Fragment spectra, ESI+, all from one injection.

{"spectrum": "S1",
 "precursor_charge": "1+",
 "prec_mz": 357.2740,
 "ions": [[81.070, 70, "C6H9+"], [93.070, 38, "C7H9+"], [95.085, 47, "C7H11+"], [261.222, 40], [277.215, 83, "C18H29O2+ (loss of CH8N2O2)"], [279.229, 121], [295.226, 152, "C18H31O3+ (loss of CH6N2O)"], [297.260, 88], [339.264, 536, "C19H35N2O3+ (loss of H2O)"], [357.274, 1000, "C19H37N2O4+ (precursor)"]]}
Annotation: Ion formula probably C19H37N2O4+. Observed at 3.4 min.

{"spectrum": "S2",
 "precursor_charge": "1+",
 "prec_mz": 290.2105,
 "ions": [[140.027, 40], [169.086, 46], [171.138, 42, "C10H19O2+"], [188.070, 49], [203.106, 162, "C13H15O2+ (loss of C5H13N)"], [205.072, 39], [230.118, 21], [272.200, 102, "C18H26NO+ (loss of H2O)"], [273.133, 17], [290.211, 1000, "C18H28NO2+ (precursor)"]]}
Annotation: The ion is C18H28NO2+. Observed at 3.0 min.

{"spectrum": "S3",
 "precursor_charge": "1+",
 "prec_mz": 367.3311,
 "ions": [[81.070, 69, "C6H9+"], [83.086, 88, "C6H11+"], [97.101, 86, "C7H13+"], [117.091, 161, "C6H13O2+"], [245.226, 69], [263.235, 72], [278.247, 136, "C18H32NO+ (loss of C4H11NO)"], [296.257, 852, "C18H34NO2+ (loss of C4H9N)"], [350.305, 1000, "C22H40NO2+ (loss of NH3)"], [367.331, 494, "C22H43N2O2+ (precursor)"]]}
Annotation: The ion is C22H43N2O2+. Observed at 3.0 min.

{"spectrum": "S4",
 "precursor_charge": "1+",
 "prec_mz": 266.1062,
 "ions": [[86.096, 158, "C5H12N+"], [121.051, 605, "C5H5N4+"], [152.056, 200, "C5H6N5O+"], [163.112, 167], [180.033, 1000, "C6H6N5S+ (loss of C5H10O)"], [198.044, 500, "C6H8N5OS+ (loss of C5H8)"], [210.044, 311, "C7H8N5OS+ (loss of C4H8)"], [248.096, 480, "C11H14N5S+ (loss of H2O)"], [248.162, 122], [266.106, 762, "C11H16N5OS+ (precursor)"]]}
Annotation: Ion C11H16N5OS+, likely [M+H]+ of C11H15N5OS; structure open. Likely class: Imidazopyrimidines. Observed at 2.7 min.
Structure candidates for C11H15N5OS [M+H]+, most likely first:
CC(C)=CCNc1nc(S(C)=O)nc2nc[nH]c12 (in silico) 21%
other 79%

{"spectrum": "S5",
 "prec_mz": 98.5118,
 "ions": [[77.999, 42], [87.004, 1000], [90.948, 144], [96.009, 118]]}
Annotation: Unknown. Observed at 3.2 min.

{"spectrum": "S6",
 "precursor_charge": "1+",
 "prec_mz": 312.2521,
 "ions": [[274.216, 63], [276.231, 89, "C18H30NO+ (loss of 2 H2O)"], [277.215, 74, "C18H29O2+ (loss of H2O + NH3)"], [292.226, 159], [294.242, 1000, "C18H32NO2+ (loss of H2O)"], [312.252, 140, "C18H34NO3+ (precursor)"]]}
Annotation: The ion is C18H34NO3+. Observed at 3.0 min.

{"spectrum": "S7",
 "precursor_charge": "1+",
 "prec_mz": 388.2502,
 "ions": [[112.112, 241, "C7H14N+"], [160.079, 72, "C7H14NOS+"], [188.110, 1000, "C9H18NOS+"], [256.135, 94, "C13H22NO2S+"], [274.147, 129, "C13H24NO3S+"], [277.215, 213, "C18H29O2+"], [295.226, 538, "C18H31O3+ (loss of C2H7NOS)"], [312.253, 91, "C18H34NO3+ (loss of C2H4OS)"], [370.241, 245, "C20H36NO3S+ (loss of H2O)"], [388.251, 522, "C20H38NO4S+ (precursor)"]]}
Annotation: Ion formula probably C20H38NO4S+. Observed at 3.1 min.

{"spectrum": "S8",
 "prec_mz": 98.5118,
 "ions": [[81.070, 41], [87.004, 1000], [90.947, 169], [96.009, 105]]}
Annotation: Not annotated. Observed at 3.0 min.

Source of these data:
Organism: Homo sapiens
Instrument: Q Exactive
Extract: methanol-water (1:1)
Clinical group: no disease reported
Method: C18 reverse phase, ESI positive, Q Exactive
Material: tooth powder
Title: phase2 1000 teeth
